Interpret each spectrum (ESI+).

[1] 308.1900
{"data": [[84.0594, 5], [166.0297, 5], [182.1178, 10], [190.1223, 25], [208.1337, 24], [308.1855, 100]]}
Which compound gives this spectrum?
No annotation. Observed at 2.6 min.

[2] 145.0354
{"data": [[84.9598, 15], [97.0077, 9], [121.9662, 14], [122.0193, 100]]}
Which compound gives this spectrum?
Unassigned. Observed at 2.5 min.

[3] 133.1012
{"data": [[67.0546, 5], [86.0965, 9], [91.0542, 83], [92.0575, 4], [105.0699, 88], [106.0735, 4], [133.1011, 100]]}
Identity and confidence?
Level 4: C10H13+. Observed at 2.8 min.
Peaks:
67.0546 = C5H7+ (C5H6 lost)
91.0542 = C7H7+ (C3H6 lost)
105.0699 = C8H9+ (C2H4 lost)
133.1011 = precursor

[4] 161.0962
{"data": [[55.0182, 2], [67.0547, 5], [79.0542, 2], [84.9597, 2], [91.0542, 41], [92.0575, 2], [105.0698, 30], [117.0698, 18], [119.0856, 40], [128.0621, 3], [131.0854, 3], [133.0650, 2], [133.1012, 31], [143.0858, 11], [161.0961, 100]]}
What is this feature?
The ion is C11H13O+. Confidence 1.00. Observed at 2.7 min.
Peaks:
55.0182 = C3H3O+
67.0547 = C5H7+ (C6H6O lost)
79.0542 = C6H7+ (C5H6O lost)
91.0542 = C7H7+ (C4H6O lost)
105.0698 = C8H9+ (C3H4O lost)
117.0698 = C9H9+ (C2H4O lost)
119.0856 = C9H11+ (C2H2O lost)
131.0854 = C10H11+ (CH2O lost)
133.0650 = C9H9O+ (C2H4 lost)
133.1012 = C10H13+ (CO lost)
143.0858 = C11H11+ (H2O lost)
161.0961 = precursor

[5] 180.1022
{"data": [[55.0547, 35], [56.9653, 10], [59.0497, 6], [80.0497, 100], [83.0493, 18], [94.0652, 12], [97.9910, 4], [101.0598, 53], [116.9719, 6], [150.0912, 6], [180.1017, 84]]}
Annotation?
The ion is C10H14NO2+. Confidence 1.00. Observed at 2.4 min.
Peaks:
55.0547 = C4H7+
59.0497 = C3H7O+
80.0497 = C5H6N+
83.0493 = C5H7O+ (C5H7NO lost)
94.0652 = C6H8N+ (C4H6O2 lost)
101.0598 = C5H9O2+ (C5H5N lost)
150.0912 = C9H12NO+ (CH2O lost)
180.1017 = precursor
Candidates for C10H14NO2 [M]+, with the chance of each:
carboxybutylpyridinium, O=C(O)CCCC[n+]1ccccc1, p=29%
not listed, p=71%

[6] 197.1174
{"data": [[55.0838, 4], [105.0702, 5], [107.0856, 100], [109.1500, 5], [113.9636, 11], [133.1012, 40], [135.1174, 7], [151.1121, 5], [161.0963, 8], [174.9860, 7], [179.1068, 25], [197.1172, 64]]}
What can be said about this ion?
Formula C11H16O3, ion [M+H]+. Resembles Loliolide (CC1(C)CC(O)CC2(C)OC(=O)C=C12) but not peak for peak; possibly an isomer. Observed at 2.6 min.
Peaks:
105.0702 = C8H9+ (C3H8O3 lost)
107.0856 = C8H11+ (C3H6O3 lost)
133.1012 = C10H13+ (CH2O2 + H2O lost)
135.1174 = C10H15+ (CH2O3 lost)
151.1121 = C10H15O+ (CH2O2 lost)
161.0963 = C11H13O+ (2 H2O lost)
179.1068 = C11H15O2+ (H2O lost)
197.1172 = precursor

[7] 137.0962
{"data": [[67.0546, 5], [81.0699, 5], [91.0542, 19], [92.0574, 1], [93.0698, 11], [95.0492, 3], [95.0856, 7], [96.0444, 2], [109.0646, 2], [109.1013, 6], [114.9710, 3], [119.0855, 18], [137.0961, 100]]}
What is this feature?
The ion is C9H13O+. Confidence 1.00. Observed at 2.8 min.
Peaks:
67.0546 = C5H7+ (C4H6O lost)
81.0699 = C6H9+ (C3H4O lost)
91.0542 = C7H7+ (C2H6O lost)
93.0698 = C7H9+ (C2H4O lost)
95.0492 = C6H7O+ (C3H6 lost)
95.0856 = C7H11+ (C2H2O lost)
109.0646 = C7H9O+ (C2H4 lost)
109.1013 = C8H13+ (CO lost)
119.0855 = C9H11+ (H2O lost)
137.0961 = precursor

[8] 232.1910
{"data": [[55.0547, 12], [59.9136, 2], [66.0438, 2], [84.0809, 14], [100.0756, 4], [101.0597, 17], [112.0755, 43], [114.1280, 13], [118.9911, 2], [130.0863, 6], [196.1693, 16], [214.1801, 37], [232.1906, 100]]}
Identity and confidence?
Likely formula C12H25NO3 ([M+H]+, ion C12H26NO3+). Confidence 0.99. Observed at 2.7 min.
Peaks:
55.0547 = C4H7+
84.0809 = C5H10N+
100.0756 = C5H10NO+
101.0597 = C5H9O2+
112.0755 = C6H10NO+
114.1280 = C7H16N+
130.0863 = C6H12NO2+
196.1693 = C12H22NO+ (2 H2O lost)
214.1801 = C12H24NO2+ (H2O lost)
232.1906 = precursor

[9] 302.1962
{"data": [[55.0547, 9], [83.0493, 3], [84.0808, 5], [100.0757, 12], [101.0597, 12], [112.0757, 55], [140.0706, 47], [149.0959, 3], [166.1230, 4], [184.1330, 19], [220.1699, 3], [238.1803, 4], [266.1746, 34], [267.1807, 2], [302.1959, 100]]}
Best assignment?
Likely formula C15H27NO5 ([M+H]+, ion C15H28NO5+). Likely class: Fatty Acyls. Confidence 0.93. Observed at 2.6 min.
Peaks:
55.0547 = C4H7+
83.0493 = C5H7O+
84.0808 = C5H10N+
100.0757 = C5H10NO+
101.0597 = C5H9O2+
112.0757 = C6H10NO+
140.0706 = C7H10NO2+
149.0959 = C10H13O+
166.1230 = C10H16NO+
184.1330 = C10H18NO2+
220.1699 = C14H22NO+ (CH6O4 lost)
238.1803 = C14H24NO2+ (CH2O2 + H2O lost)
266.1746 = C15H24NO3+ (2 H2O lost)
302.1959 = precursor

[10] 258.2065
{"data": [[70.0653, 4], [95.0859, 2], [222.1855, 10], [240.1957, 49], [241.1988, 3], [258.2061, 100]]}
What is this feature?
Likely formula C14H27NO3 ([M+H]+, ion C14H28NO3+). Confidence 0.95. Observed at 2.6 min.
Peaks:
70.0653 = C4H8N+
95.0859 = C7H11+
222.1855 = C14H24NO+ (2 H2O lost)
240.1957 = C14H26NO2+ (H2O lost)
258.2061 = precursor
Candidates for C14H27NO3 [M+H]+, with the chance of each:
CC1NC(CCCCCCCC(=O)O)CCC1O, p=21%
not listed, p=79%

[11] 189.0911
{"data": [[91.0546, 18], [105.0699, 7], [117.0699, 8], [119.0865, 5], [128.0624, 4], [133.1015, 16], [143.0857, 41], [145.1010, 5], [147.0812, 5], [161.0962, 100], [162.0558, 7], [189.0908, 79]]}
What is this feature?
The ion is C12H13O2+. Confidence 1.00. Observed at 2.7 min.
Peaks:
91.0546 = C7H7+ (C5H6O2 lost)
105.0699 = C8H9+ (C4H4O2 lost)
117.0699 = C9H9+ (C3H4O2 lost)
119.0865 = C9H11+ (C3H2O2 lost)
133.1015 = C10H13+ (C2O2 lost)
143.0857 = C11H11+ (CH2O2 lost)
145.1010 = C11H13+ (CO2 lost)
147.0812 = C10H11O+ (C2H2O lost)
161.0962 = C11H13O+ (CO lost)
189.0908 = precursor

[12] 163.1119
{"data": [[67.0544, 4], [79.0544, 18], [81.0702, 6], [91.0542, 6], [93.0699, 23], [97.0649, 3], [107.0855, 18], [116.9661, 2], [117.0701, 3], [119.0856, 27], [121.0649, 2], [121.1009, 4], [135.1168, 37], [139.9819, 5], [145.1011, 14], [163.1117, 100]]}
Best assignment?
The ion is C11H15O+. Confidence 1.00. Observed at 2.7 min.
Peaks:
67.0544 = C5H7+ (C6H8O lost)
79.0544 = C6H7+ (C5H8O lost)
81.0702 = C6H9+ (C5H6O lost)
91.0542 = C7H7+ (C4H8O lost)
93.0699 = C7H9+ (C4H6O lost)
97.0649 = C6H9O+ (C5H6 lost)
107.0855 = C8H11+ (C3H4O lost)
117.0701 = C9H9+ (C2H6O lost)
119.0856 = C9H11+ (C2H4O lost)
121.0649 = C8H9O+ (C3H6 lost)
121.1009 = C9H13+ (C2H2O lost)
135.1168 = C10H15+ (CO lost)
145.1011 = C11H13+ (H2O lost)
163.1117 = precursor

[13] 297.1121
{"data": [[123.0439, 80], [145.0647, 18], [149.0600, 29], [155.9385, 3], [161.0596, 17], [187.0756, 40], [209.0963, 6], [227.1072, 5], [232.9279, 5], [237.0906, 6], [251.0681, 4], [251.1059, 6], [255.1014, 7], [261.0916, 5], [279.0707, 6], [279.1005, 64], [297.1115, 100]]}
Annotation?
Likely formula C18H16O4 ([M+H]+, ion C18H17O4+). Confidence 0.90. Observed at 2.7 min.
Peaks:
123.0439 = C7H7O2+
145.0647 = C10H9O+
149.0600 = C9H9O2+
161.0596 = C10H9O2+
187.0756 = C12H11O2+
209.0963 = C15H13O+ (C3H4O3 lost)
227.1072 = C15H15O2+ (C3H2O2 lost)
237.0906 = C16H13O2+ (C2H4O2 lost)
251.1059 = C17H15O2+ (CH2O2 lost)
255.1014 = C16H15O3+ (C2H2O lost)
261.0916 = C18H13O2+ (2 H2O lost)
297.1115 = precursor
Candidates, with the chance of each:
Oc1cc(O)cc(C=CC=CC=Cc2cc(O)cc(O)c2)c1 as [M+H]+, p=30%
4'-Hydroxyenterolactone, O=C1OCC(Cc2ccc(O)c(O)c2)C1Cc1cccc(O)c1 as [M+H-H2O]+, p=4%
not listed, p=66%

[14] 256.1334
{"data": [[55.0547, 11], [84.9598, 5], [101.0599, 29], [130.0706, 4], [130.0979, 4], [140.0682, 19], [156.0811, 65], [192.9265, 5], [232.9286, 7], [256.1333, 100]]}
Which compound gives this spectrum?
Likely formula C16H18NO2 ([M]+, ion C16H18NO2+). Likely class: Pyridines and derivatives. Confidence 0.94. Observed at 2.4 min.
Peaks:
55.0547 = C4H7+
101.0599 = C5H9O2+
156.0811 = C11H10N+
256.1333 = precursor
Candidates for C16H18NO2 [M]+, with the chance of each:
O=C(O)CCCC[n+]1ccc(-c2ccccc2)cc1 (in silico), p=18%
O=C(O)CCCC[n+]1cccc(-c2ccccc2)c1 (in silico), p=3%
not listed, p=79%

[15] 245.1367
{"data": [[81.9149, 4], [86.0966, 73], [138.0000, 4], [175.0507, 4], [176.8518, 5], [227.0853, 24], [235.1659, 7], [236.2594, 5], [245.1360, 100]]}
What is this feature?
Not annotated. Observed at 2.4 min.

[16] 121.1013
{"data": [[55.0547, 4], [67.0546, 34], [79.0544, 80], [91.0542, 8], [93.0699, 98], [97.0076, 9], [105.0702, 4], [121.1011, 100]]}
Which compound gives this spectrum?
The ion is C9H13+. Confidence 1.00. Observed at 2.7 min.
Peaks:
55.0547 = C4H7+ (C5H6 lost)
67.0546 = C5H7+ (C4H6 lost)
79.0544 = C6H7+ (C3H6 lost)
91.0542 = C7H7+ (C2H6 lost)
93.0699 = C7H9+ (C2H4 lost)
105.0702 = C8H9+ (CH4 lost)
121.1011 = precursor

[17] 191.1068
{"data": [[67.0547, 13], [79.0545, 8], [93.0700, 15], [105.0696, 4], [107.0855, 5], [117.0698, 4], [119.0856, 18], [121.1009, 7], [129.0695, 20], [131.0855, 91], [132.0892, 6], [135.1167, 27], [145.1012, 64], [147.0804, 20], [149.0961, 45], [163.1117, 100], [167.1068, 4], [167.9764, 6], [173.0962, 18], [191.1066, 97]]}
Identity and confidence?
The ion is C12H15O2+. Confidence 1.00. Observed at 2.7 min.
Peaks:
67.0547 = C5H7+
79.0545 = C6H7+
93.0700 = C7H9+ (C5H6O2 lost)
105.0696 = C8H9+ (C4H6O2 lost)
107.0855 = C8H11+ (C4H4O2 lost)
117.0698 = C9H9+ (C3H6O2 lost)
119.0856 = C9H11+ (C3H4O2 lost)
121.1009 = C9H13+ (C3H2O2 lost)
129.0695 = C10H9+ (C2H6O2 lost)
131.0855 = C10H11+ (C2H4O2 lost)
135.1167 = C10H15+ (C2O2 lost)
145.1012 = C11H13+ (CH2O2 lost)
147.0804 = C10H11O+ (C2H4O lost)
149.0961 = C10H13O+ (C2H2O lost)
163.1117 = C11H15O+ (CO lost)
173.0962 = C12H13O+ (H2O lost)
191.1066 = precursor

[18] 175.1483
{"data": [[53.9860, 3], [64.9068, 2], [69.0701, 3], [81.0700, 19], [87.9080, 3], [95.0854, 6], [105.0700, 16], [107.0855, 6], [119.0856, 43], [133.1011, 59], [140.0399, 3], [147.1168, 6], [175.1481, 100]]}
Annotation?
The ion is C13H19+. Confidence 1.00. Observed at 2.6 min.
Peaks:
69.0701 = C5H9+
81.0700 = C6H9+ (C7H10 lost)
95.0854 = C7H11+ (C6H8 lost)
105.0700 = C8H9+ (C5H10 lost)
107.0855 = C8H11+ (C5H8 lost)
119.0856 = C9H11+ (C4H8 lost)
133.1011 = C10H13+ (C3H6 lost)
147.1168 = C11H15+ (C2H4 lost)
175.1481 = precursor
Candidates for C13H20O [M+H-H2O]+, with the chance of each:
2,5,5-trimethyl-1,3,6,7-tetrahydronaphthalen-2-ol, CC1(O)CC=C2C(=CCCC2(C)C)C1, p=12%
CC1=CC2=CC(O)CC(C)(C)C2CC1 (in silico), p=3%
not listed, p=85%

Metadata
Organism or sample type: Rattus norvegicus
MS platform: Q Exactive
Setting: site MI
Method: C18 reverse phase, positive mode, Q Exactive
Extract: 50% MeOH
Material: cecum
Study: CMI - SEED - Cecum Metabolomics
Tags: rat, cecum, SEED, CMI
Repository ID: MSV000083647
